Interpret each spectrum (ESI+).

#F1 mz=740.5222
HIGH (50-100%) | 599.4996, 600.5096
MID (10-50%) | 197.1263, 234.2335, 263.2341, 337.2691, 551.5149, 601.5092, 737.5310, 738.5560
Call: [M+H]+ of PE 36:4, C41H74NO8P (rule-based lipid annotation). Observed at 10.9 min.

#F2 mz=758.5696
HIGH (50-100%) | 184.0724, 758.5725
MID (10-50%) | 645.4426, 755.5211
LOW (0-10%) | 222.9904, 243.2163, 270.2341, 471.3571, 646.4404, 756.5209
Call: PC 34:2, C42H80NO8P, [M+H]+; phosphatidylcholine by its class-specific fragments. Observed at 11.0 min.

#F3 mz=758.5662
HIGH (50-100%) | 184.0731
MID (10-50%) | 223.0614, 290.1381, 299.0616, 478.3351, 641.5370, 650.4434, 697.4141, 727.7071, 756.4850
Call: Level 3: PC 34:2 | C42H80NO8P | [M+H]+. Observed at 11.7 min.

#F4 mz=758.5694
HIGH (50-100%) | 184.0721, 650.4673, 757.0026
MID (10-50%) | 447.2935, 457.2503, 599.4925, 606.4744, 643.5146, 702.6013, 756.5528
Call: PC 34:2, C42H80NO8P, [M+H]+; phosphatidylcholine by its class-specific fragments. Observed at 11.7 min.

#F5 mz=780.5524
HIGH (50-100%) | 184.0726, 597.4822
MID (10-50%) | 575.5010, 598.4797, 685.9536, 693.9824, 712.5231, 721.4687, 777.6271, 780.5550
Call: The ion is C42H80NNaO8P+. Another ion of the same compound would help confirm this. Confidence 0.97. Observed at 11.8 min.

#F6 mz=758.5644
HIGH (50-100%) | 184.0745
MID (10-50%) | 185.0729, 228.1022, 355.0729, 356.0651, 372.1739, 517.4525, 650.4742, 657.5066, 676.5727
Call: Fragments are those of a phosphatidylcholine. Mass fits PC 34:2, C42H80NO8P, as [M+H]+. Observed at 11.8 min.

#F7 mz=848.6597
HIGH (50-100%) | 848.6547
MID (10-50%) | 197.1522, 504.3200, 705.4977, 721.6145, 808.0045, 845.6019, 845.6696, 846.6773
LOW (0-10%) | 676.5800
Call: No confident match or formula. Observed at 11.9 min.

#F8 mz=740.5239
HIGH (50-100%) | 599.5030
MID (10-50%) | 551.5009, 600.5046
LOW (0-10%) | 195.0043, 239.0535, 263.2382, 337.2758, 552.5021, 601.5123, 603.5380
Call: Fragments are those of a phosphatidylethanolamine. Mass fits PE 36:4, C41H74NO8P, as [M+H]+. Observed at 12.1 min.

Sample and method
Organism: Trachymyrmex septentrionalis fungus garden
Instrument: maXis
Material: fungus garden
Method: C18 reversed phase, ESI, maXis Q-TOF
Extract: dichloromethane/methanol
Study: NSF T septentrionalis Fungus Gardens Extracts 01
